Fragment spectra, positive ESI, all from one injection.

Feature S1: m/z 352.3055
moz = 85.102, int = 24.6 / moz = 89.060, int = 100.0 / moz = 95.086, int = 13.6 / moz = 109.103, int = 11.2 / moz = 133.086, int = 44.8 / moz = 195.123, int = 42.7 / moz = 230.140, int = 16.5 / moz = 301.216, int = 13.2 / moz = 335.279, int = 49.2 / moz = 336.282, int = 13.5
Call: Likely formula C18H38O5 ([M+NH4]+, ion C18H42NO5+). Observed at 314 s.
Candidates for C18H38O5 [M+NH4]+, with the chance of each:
  37% 2-[2-[2-(2-decoxyethoxy)ethoxy]ethoxy]ethanol, CCCCCCCCCCOCCOCCOCCOCCO
  5% 2-[2-[2-[2-(8-methylnonoxy)ethoxy]ethoxy]ethoxy]ethanol, CC(C)CCCCCCCOCCOCCOCCOCCO
  58% other
Fragment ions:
  m/z 335.279 C18H39O5+
  m/z 195.123 C8H19O5+
  m/z 95.086 C7H11+
  m/z 85.102 C6H13+

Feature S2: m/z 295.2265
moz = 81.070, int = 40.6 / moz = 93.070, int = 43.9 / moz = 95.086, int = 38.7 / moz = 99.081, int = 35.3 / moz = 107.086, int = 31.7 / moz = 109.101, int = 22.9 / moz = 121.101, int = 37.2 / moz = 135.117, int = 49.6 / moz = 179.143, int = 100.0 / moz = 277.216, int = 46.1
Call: Level 3: C18H30O3 | [M+H]+ | FA 18:3;O or isomer. Observed at 315 s.
Fragment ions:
  m/z 277.216 C18H29O2+
  m/z 179.143 C12H19O+
  m/z 135.117 C10H15+
  m/z 121.101 C9H13+
  m/z 109.101 C8H13+
  m/z 107.086 C8H11+
  m/z 99.081 C6H11O+
  m/z 95.086 C7H11+
  m/z 93.070 C7H9+
  m/z 81.070 C6H9+

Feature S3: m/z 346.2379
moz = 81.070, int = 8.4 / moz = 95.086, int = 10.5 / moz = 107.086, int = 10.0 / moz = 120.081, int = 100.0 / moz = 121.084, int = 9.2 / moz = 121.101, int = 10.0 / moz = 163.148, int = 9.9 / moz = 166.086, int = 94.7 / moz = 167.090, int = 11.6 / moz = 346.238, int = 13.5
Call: Likely formula C21H31NO3 ([M+H]+, ion C21H32NO3+). Observed at 315 s.
Fragment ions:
  m/z 346.238 C21H32NO3+ precursor
  m/z 166.086 C9H12NO2+
  m/z 163.148 C12H19+
  m/z 121.101 C9H13+
  m/z 120.081 C8H10N+
  m/z 107.086 C8H11+
  m/z 95.086 C7H11+
  m/z 81.070 C6H9+

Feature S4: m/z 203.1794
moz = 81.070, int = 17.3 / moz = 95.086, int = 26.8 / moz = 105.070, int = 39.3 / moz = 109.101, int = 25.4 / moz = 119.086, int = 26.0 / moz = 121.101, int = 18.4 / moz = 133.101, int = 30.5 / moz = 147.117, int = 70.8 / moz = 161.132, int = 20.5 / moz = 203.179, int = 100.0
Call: Ion formula C15H23+; adduct and structure open. Observed at 316 s.
Fragment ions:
  m/z 203.179 C15H23+ precursor
  m/z 161.132 C12H17+
  m/z 147.117 C11H15+
  m/z 133.101 C10H13+
  m/z 121.101 C9H13+
  m/z 119.086 C9H11+
  m/z 109.101 C8H13+
  m/z 105.070 C8H9+
  m/z 95.086 C7H11+
  m/z 81.070 C6H9+

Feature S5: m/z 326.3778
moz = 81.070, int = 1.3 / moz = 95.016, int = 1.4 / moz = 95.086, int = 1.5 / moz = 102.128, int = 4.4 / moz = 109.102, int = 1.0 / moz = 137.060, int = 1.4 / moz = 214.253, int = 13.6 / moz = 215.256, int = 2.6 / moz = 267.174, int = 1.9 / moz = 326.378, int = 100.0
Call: Ion formula C22H48N+; adduct and structure open. Observed at 317 s.
Fragment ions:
  m/z 326.378 C22H48N+ precursor
  m/z 214.253 C14H32N+
  m/z 102.128 C6H16N+

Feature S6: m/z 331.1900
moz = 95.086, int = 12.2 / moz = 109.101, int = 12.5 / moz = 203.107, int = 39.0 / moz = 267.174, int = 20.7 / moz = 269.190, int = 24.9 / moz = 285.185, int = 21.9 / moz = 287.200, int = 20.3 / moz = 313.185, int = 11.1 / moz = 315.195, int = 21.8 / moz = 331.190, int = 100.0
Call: Ion formula C20H27O4+; adduct and structure open. Observed at 318 s.
Fragment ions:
  m/z 331.190 C20H27O4+ precursor
  m/z 287.200 C19H27O2+
  m/z 285.185 C19H25O2+
  m/z 269.190 C19H25O+
  m/z 267.174 C19H23O+
  m/z 203.107 C13H15O2+
  m/z 109.101 C8H13+
  m/z 95.086 C7H11+

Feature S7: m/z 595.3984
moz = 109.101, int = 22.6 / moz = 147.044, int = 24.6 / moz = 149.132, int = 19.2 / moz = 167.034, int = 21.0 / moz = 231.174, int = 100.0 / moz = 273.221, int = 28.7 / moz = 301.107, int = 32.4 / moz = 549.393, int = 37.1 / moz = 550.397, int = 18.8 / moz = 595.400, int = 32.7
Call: Ion formula C37H55O6+; adduct and structure open. Observed at 318 s.
Fragment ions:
  m/z 595.400 C37H55O6+ precursor
  m/z 549.393 C36H53O4+
  m/z 301.107 C17H17O5+
  m/z 273.221 C19H29O+
  m/z 231.174 C16H23O+
  m/z 167.034 C8H7O4+
  m/z 149.132 C11H17+
  m/z 147.044 C9H7O2+
  m/z 109.101 C8H13+

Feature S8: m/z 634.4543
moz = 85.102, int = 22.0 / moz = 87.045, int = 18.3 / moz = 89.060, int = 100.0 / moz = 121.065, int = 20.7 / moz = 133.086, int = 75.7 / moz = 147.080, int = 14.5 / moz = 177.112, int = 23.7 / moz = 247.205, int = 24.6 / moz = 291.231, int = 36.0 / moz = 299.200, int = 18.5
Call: [M+NH4]+ of C33H60O10. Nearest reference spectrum Nonoxynol-9, O(CCOCCOCCOCCOCCOCCOCCOCCO)CCOc1ccc(CCCCCCCCC)cc1; the fit is partial, so an isomer is as likely. Observed at 322 s.
Fragment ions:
  m/z 291.231 C19H31O2+
  m/z 247.205 C17H27O+
  m/z 177.112 C8H17O4+
  m/z 147.080 C10H11O+
  m/z 133.086 C6H13O3+
  m/z 121.065 C8H9O+
  m/z 89.060 C4H9O2+
  m/z 87.045 C4H7O2+
  m/z 85.102 C6H13+

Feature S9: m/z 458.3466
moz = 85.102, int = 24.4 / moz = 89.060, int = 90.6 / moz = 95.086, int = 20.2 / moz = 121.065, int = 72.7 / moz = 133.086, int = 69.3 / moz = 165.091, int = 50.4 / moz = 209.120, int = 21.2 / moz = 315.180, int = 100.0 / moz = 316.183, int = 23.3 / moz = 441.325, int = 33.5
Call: Ion formula C25H48NO6+; adduct and structure open. Observed at 325 s.
Fragment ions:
  m/z 315.180 C16H27O6+
  m/z 209.120 C15H15N+•
  m/z 165.091 C10H13O2+
  m/z 121.065 C8H9O+
  m/z 95.086 C7H11+
  m/z 85.102 C6H13+

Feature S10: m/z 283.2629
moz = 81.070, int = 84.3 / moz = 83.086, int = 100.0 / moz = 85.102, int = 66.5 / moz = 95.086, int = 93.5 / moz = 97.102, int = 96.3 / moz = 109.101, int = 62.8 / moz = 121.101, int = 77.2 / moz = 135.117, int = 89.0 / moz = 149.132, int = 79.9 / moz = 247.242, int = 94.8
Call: Ion formula C18H35O2+; adduct and structure open. Observed at 325 s.
Fragment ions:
  m/z 247.242 C18H31+
  m/z 149.132 C11H17+
  m/z 135.117 C10H15+
  m/z 121.101 C9H13+
  m/z 109.101 C8H13+
  m/z 97.102 C7H13+
  m/z 95.086 C7H11+
  m/z 85.102 C6H13+
  m/z 83.086 C6H11+
  m/z 81.070 C6H9+

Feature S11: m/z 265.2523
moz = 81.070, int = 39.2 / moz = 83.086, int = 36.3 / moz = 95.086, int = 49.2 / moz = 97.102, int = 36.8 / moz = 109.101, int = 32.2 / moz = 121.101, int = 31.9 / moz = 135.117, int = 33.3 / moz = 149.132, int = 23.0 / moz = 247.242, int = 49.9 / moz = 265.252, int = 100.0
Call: Ion formula C18H33O+; adduct and structure open. Observed at 326 s.
Fragment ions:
  m/z 265.252 C18H33O+ precursor
  m/z 247.242 C18H31+
  m/z 149.132 C11H17+
  m/z 135.117 C10H15+
  m/z 121.101 C9H13+
  m/z 109.101 C8H13+
  m/z 97.102 C7H13+
  m/z 95.086 C7H11+
  m/z 83.086 C6H11+
  m/z 81.070 C6H9+

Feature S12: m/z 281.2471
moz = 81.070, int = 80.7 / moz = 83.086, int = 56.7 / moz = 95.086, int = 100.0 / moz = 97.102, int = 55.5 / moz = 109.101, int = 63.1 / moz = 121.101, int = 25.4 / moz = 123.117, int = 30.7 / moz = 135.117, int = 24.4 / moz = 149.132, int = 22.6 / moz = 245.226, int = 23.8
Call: Ion formula C18H33O2+; adduct and structure open. Observed at 330 s.
Fragment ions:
  m/z 245.226 C18H29+
  m/z 149.132 C11H17+
  m/z 135.117 C10H15+
  m/z 123.117 C9H15+
  m/z 121.101 C9H13+
  m/z 109.101 C8H13+
  m/z 97.102 C7H13+
  m/z 95.086 C7H11+
  m/z 83.086 C6H11+
  m/z 81.070 C6H9+

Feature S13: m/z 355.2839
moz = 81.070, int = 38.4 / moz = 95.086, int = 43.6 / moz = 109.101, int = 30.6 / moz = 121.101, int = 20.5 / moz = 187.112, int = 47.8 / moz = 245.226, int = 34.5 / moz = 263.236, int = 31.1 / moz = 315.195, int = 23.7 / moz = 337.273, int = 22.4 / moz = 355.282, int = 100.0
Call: Ion C21H39O4+; neutral C21H38O4, RDBE 3; structure open. Observed at 332 s.
Fragment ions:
  m/z 355.282 C21H39O4+ precursor
  m/z 337.273 C21H37O3+
  m/z 263.236 C18H31O+
  m/z 245.226 C18H29+
  m/z 187.112 C13H15O+
  m/z 121.101 C9H13+
  m/z 109.101 C8H13+
  m/z 95.086 C7H11+
  m/z 81.070 C6H9+

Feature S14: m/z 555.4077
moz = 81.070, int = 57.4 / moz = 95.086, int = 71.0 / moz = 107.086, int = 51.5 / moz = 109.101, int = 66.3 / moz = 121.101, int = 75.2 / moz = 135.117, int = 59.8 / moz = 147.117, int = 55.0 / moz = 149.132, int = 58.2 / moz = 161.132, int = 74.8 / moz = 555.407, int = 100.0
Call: Ion formula C35H55O5+; adduct and structure open. Observed at 334 s.
Fragment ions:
  m/z 555.407 C35H55O5+ precursor
  m/z 161.132 C12H17+
  m/z 149.132 C11H17+
  m/z 147.117 C11H15+
  m/z 135.117 C10H15+
  m/z 121.101 C9H13+
  m/z 109.101 C8H13+
  m/z 107.086 C8H11+
  m/z 95.086 C7H11+
  m/z 81.070 C6H9+

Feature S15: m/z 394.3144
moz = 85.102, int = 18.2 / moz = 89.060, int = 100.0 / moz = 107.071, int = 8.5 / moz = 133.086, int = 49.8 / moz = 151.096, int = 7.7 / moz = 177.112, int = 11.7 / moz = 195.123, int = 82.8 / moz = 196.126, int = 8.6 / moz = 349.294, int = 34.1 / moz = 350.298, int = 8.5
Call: Likely formula C20H40O6 ([M+NH4]+, ion C20H44NO6+). Observed at 335 s.
Candidates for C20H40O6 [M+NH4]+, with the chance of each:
  11% CCCCCCCCCCCOCCOCCOCCOCCOC=O (in silico)
  3% CCCCCCCCC=COCCOCCOCCOCCOCCO (in silico)
  86% other
Fragment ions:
  m/z 349.294 C19H41O5+
  m/z 195.123 C8H19O5+
  m/z 177.112 C8H17O4+
  m/z 151.096 C6H15O4+
  m/z 133.086 C6H13O3+
  m/z 107.071 C4H11O3+
  m/z 89.060 C4H9O2+
  m/z 85.102 C6H13+

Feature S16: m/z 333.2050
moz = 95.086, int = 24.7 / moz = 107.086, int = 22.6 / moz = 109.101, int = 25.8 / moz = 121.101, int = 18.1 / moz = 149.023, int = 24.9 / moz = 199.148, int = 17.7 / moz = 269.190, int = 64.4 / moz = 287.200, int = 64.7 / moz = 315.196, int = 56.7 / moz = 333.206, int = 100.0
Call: Ion formula C20H29O4+; adduct and structure open. Observed at 341 s.
Fragment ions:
  m/z 333.206 C20H29O4+ precursor
  m/z 315.196 C20H27O3+
  m/z 287.200 C19H27O2+
  m/z 269.190 C19H25O+
  m/z 199.148 C15H19+
  m/z 149.023 C8H5O3+
  m/z 121.101 C9H13+
  m/z 109.101 C8H13+
  m/z 107.086 C8H11+
  m/z 95.086 C7H11+

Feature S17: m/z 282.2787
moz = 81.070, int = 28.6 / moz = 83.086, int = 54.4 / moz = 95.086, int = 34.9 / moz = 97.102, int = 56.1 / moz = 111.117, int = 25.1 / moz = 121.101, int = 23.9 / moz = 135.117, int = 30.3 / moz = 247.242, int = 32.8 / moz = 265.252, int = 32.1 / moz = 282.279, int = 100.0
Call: Ion formula C18H36NO+; adduct and structure open. Class: Fatty Acyls. Observed at 341 s.
Fragment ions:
  m/z 282.279 C18H36NO+ precursor
  m/z 265.252 C18H33O+
  m/z 247.242 C18H31+
  m/z 135.117 C10H15+
  m/z 121.101 C9H13+
  m/z 111.117 C8H15+
  m/z 97.102 C7H13+
  m/z 95.086 C7H11+
  m/z 83.086 C6H11+
  m/z 81.070 C6H9+

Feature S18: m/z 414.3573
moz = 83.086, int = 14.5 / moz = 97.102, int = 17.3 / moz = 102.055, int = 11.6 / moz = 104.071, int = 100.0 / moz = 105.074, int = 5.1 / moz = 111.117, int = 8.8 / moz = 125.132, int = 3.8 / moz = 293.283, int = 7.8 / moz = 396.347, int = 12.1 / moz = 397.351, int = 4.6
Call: Ion formula C24H48NO4+; adduct and structure open. Observed at 341 s.
Fragment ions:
  m/z 396.347 C24H46NO3+
  m/z 293.283 C20H37O+
  m/z 111.117 C8H15+
  m/z 104.071 C4H10NO2+
  m/z 102.055 C4H8NO2+
  m/z 97.102 C7H13+
  m/z 83.086 C6H11+

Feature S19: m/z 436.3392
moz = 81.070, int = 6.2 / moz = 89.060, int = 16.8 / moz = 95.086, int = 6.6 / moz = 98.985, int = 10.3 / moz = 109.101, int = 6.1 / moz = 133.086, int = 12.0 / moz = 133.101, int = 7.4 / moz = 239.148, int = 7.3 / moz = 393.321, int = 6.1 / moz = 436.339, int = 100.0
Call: Likely formula C24H47NO4 ([M+Na]+, ion C24H47NNaO4+). Class: Carboxylic acids and derivatives. This ion alone may not settle the call. Observed at 341 s.
Fragment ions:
  m/z 436.339 C24H47NNaO4+ precursor
  m/z 133.101 C10H13+
  m/z 109.101 C8H13+
  m/z 95.086 C7H11+
  m/z 81.070 C6H9+

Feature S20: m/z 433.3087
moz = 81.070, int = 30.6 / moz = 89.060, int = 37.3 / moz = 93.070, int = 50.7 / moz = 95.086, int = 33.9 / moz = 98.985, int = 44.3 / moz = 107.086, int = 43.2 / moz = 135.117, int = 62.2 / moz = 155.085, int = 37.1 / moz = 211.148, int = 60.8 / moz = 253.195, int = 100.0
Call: Ion formula C30H41O2+; adduct and structure open. Observed at 343 s.
Fragment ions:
  m/z 253.195 C19H25+
  m/z 211.148 C16H19+
  m/z 155.085 C12H11+
  m/z 135.117 C10H15+
  m/z 107.086 C8H11+
  m/z 95.086 C7H11+
  m/z 93.070 C7H9+
  m/z 81.070 C6H9+

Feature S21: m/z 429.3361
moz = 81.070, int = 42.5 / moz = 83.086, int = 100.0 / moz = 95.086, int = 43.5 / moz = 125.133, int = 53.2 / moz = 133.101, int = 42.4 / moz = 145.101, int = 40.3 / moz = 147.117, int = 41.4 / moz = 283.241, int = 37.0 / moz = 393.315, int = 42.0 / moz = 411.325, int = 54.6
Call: Likely formula C28H44O3 ([M+H]+, ion C28H45O3+). Observed at 343 s.
Fragment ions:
  m/z 411.325 C28H43O2+
  m/z 393.315 C28H41O+
  m/z 283.241 C21H31+
  m/z 147.117 C11H15+
  m/z 145.101 C11H13+
  m/z 133.101 C10H13+
  m/z 125.133 C9H17+
  m/z 95.086 C7H11+
  m/z 83.086 C6H11+
  m/z 81.070 C6H9+

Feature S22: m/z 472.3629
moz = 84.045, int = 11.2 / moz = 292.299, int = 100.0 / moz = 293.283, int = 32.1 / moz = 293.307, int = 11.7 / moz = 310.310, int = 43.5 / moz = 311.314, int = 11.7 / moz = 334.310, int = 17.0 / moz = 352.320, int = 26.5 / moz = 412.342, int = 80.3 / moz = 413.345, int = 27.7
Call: Likely formula C26H49NO6 ([M+H]+, ion C26H50NO6+). Observed at 348 s.
Fragment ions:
  m/z 412.342 C24H46NO4+
  m/z 352.320 C22H42NO2+
  m/z 334.310 C22H40NO+
  m/z 310.310 C20H40NO+
  m/z 293.283 C20H37O+
  m/z 292.299 C20H38N+
  m/z 84.045 C4H6NO+

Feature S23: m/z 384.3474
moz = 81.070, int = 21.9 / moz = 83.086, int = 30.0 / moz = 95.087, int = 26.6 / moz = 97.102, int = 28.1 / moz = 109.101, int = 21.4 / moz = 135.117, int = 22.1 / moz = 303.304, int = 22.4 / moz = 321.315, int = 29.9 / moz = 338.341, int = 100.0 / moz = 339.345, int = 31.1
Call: Likely formula C23H45NO3 ([M+H]+, ion C23H46NO3+). Observed at 348 s.
Fragment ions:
  m/z 338.341 C22H44NO+
  m/z 321.315 C22H41O+
  m/z 303.304 C22H39+
  m/z 135.117 C10H15+
  m/z 109.101 C8H13+
  m/z 97.102 C7H13+
  m/z 83.086 C6H11+
  m/z 81.070 C6H9+

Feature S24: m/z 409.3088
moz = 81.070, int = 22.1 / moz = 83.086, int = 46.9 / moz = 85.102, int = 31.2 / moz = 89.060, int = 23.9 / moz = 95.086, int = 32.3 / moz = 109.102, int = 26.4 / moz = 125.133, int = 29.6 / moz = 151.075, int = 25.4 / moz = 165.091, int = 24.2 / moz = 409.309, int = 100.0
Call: Ion formula C28H41O2+; adduct and structure open. Observed at 349 s.
Fragment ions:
  m/z 409.309 C28H41O2+ precursor
  m/z 165.091 C10H13O2+
  m/z 151.075 C9H11O2+
  m/z 125.133 C9H17+
  m/z 109.102 C8H13+
  m/z 95.086 C7H11+
  m/z 85.102 C6H13+
  m/z 83.086 C6H11+
  m/z 81.070 C6H9+

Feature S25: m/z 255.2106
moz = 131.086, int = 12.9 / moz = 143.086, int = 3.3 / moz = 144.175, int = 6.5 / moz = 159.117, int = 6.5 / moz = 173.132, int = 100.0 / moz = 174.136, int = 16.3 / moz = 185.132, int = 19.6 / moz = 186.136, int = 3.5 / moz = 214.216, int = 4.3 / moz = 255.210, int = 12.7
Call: Ion formula C19H27+; adduct and structure open. Observed at 355 s.
Candidates, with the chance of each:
  30% C=C1CCCC2(C)c3ccc(C(C)C)cc3CCC12 as [M+H]+
  28% 18-Norabieta-8,11,13-trien-4-ol, CC(C)c1ccc2c(c1)CCC1C(C)(O)CCCC21C as [M+H-H2O]+
  6% C=C1CCC(C)C2c3ccc(C(C)C)cc3CCC12 as [M+H]+
  5% CC1=CCC2(C)c3ccc(C(C)C)cc3CCC2C1 as [M+H]+
  31% other
Fragment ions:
  m/z 255.210 C19H27+ precursor
  m/z 185.132 C14H17+
  m/z 173.132 C13H17+
  m/z 159.117 C12H15+
  m/z 131.086 C10H11+

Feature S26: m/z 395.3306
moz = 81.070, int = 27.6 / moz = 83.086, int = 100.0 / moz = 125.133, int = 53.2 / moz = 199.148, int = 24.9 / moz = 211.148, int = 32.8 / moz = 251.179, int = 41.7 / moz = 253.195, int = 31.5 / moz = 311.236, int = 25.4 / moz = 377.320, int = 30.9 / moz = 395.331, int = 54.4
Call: Ion formula C28H43O+; adduct and structure open. Observed at 359 s.
Fragment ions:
  m/z 395.331 C28H43O+ precursor
  m/z 377.320 C28H41+
  m/z 311.236 C22H31O+
  m/z 253.195 C19H25+
  m/z 251.179 C19H23+
  m/z 211.148 C16H19+
  m/z 199.148 C15H19+
  m/z 125.133 C9H17+
  m/z 83.086 C6H11+
  m/z 81.070 C6H9+

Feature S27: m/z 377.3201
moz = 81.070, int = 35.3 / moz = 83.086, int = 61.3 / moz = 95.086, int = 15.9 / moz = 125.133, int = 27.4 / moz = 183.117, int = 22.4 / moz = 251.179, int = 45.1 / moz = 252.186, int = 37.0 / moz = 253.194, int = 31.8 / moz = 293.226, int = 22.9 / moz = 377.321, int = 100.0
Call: Ion formula C28H41+; adduct and structure open. Observed at 360 s.
Candidates, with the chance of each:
  10% CC(C)C(C)C=CC(C)C1CCC2C3=CC=C4C=CCCC4(C)C3=CCC21C as [M+H]+
  3% 1alpha-hydroxyvitamin D2, C=C1C(=CC=C2CCCC3(C)C2CCC3C(C)C=CC(C)C(C)C)CC(O)CC1O as [M+H-2H2O]+
  87% other
Fragment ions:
  m/z 377.321 C28H41+ precursor
  m/z 293.226 C22H29+
  m/z 251.179 C19H23+
  m/z 183.117 C14H15+
  m/z 125.133 C9H17+
  m/z 95.086 C7H11+
  m/z 83.086 C6H11+
  m/z 81.070 C6H9+

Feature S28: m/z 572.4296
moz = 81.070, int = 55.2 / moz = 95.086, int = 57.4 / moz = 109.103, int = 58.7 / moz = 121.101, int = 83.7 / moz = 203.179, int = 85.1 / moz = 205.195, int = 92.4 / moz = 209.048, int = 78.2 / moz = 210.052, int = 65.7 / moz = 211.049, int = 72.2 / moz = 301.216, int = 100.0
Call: Ion formula C35H58NO5+; adduct and structure open. Class: Prenol lipids. Observed at 363 s.
Fragment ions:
  m/z 301.216 C20H29O2+
  m/z 211.049 C9H9NO5+•
  m/z 210.052 C10H10O5+•
  m/z 209.048 C13H7NO2+•
  m/z 205.195 C15H25+
  m/z 203.179 C15H23+
  m/z 121.101 C9H13+
  m/z 95.086 C7H11+
  m/z 81.070 C6H9+

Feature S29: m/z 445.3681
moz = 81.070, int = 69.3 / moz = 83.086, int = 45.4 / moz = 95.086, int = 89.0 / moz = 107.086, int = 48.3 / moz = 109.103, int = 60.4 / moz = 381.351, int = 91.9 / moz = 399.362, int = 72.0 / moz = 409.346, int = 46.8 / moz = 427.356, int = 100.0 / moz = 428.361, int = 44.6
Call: Ion formula C29H49O3+; adduct and structure open. Observed at 363 s.
Fragment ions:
  m/z 427.356 C29H47O2+
  m/z 409.346 C29H45O+
  m/z 399.362 C28H47O+
  m/z 381.351 C28H45+
  m/z 107.086 C8H11+
  m/z 95.086 C7H11+
  m/z 83.086 C6H11+
  m/z 81.070 C6H9+

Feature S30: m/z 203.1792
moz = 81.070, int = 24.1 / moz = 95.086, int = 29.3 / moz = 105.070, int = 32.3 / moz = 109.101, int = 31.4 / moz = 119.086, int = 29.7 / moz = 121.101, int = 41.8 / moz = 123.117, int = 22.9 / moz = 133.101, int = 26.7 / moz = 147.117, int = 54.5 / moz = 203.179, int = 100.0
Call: Ion formula C15H23+; adduct and structure open. May be an in-source fragment of S28. Observed at 364 s.
Fragment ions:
  m/z 203.179 C15H23+ precursor
  m/z 147.117 C11H15+
  m/z 133.101 C10H13+
  m/z 123.117 C9H15+
  m/z 121.101 C9H13+
  m/z 119.086 C9H11+
  m/z 109.101 C8H13+
  m/z 105.070 C8H9+
  m/z 95.086 C7H11+
  m/z 81.070 C6H9+

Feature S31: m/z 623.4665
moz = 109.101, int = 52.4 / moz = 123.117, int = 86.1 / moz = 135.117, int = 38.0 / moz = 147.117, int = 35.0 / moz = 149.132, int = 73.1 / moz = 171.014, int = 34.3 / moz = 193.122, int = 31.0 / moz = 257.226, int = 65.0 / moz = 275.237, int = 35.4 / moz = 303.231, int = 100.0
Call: Likely formula C40H62O5 ([M+H]+, ion C40H63O5+). Observed at 376 s.
Fragment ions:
  m/z 303.231 C20H31O2+
  m/z 275.237 C19H31O+
  m/z 257.226 C19H29+
  m/z 193.122 C12H17O2+
  m/z 149.132 C11H17+
  m/z 147.117 C11H15+
  m/z 135.117 C10H15+
  m/z 123.117 C9H15+
  m/z 109.101 C8H13+

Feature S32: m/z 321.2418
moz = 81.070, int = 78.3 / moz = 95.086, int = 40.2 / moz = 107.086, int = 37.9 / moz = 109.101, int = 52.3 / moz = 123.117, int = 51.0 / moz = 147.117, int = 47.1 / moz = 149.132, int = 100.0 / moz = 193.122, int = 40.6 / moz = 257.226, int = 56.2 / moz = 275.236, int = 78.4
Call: Ion formula C20H33O3+; adduct and structure open. Observed at 376 s.
Fragment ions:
  m/z 275.236 C19H31O+
  m/z 257.226 C19H29+
  m/z 193.122 C12H17O2+
  m/z 149.132 C11H17+
  m/z 147.117 C11H15+
  m/z 123.117 C9H15+
  m/z 109.101 C8H13+
  m/z 107.086 C8H11+
  m/z 95.086 C7H11+
  m/z 81.070 C6H9+

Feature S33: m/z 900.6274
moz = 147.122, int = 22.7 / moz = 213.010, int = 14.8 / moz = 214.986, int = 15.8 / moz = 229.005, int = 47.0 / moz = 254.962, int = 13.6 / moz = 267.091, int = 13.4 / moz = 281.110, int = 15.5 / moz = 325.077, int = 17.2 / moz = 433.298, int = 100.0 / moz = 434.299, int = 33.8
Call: Not annotated. Observed at 388 s.

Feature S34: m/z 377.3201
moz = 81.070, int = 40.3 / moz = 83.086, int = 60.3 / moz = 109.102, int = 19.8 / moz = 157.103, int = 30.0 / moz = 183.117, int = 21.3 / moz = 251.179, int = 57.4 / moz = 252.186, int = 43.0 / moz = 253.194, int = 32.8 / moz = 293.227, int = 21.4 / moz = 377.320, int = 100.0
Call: Ion formula C28H41+; adduct and structure open. Observed at 389 s.
Candidates, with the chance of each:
  10% CC(C)C(C)C=CC(C)C1CCC2C3=CC=C4C=CCCC4(C)C3=CCC21C as [M+H]+
  3% 1alpha-hydroxyvitamin D2, C=C1C(=CC=C2CCCC3(C)C2CCC3C(C)C=CC(C)C(C)C)CC(O)CC1O as [M+H-2H2O]+
  87% other
Fragment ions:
  m/z 377.320 C28H41+ precursor
  m/z 293.227 C22H29+
  m/z 253.194 C19H25+
  m/z 251.179 C19H23+
  m/z 183.117 C14H15+
  m/z 109.102 C8H13+
  m/z 83.086 C6H11+
  m/z 81.070 C6H9+

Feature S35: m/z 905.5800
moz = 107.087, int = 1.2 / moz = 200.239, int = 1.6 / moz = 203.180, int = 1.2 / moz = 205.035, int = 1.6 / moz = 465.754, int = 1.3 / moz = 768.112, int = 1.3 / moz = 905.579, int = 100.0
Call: Unknown. Observed at 394 s.

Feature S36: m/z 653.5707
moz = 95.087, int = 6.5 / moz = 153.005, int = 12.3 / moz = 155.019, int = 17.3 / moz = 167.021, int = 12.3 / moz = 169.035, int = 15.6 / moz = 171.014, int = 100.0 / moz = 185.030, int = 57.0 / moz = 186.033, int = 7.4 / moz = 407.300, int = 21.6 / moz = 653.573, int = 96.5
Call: Unknown. Observed at 400 s.

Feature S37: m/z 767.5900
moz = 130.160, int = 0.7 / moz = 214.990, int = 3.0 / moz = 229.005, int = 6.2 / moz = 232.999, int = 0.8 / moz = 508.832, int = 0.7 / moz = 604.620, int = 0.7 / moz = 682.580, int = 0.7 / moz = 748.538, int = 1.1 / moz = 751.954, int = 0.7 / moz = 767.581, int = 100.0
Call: No annotation. Observed at 414 s.

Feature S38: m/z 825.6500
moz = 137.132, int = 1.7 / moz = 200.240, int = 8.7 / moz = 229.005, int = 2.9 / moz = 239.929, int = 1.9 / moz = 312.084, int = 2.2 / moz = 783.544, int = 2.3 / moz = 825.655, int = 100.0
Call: Not annotated. Observed at 415 s.

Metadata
Source given for the study: Homo sapiens
Mass spectrometer: Q Exactive
Preparation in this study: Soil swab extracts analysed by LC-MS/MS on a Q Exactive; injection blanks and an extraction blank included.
Time: 2 days since placement
Treatment: corpse decomposition
Material: soil beneath corpse left hip
Health: pre rupture
Setting: pine forest
Data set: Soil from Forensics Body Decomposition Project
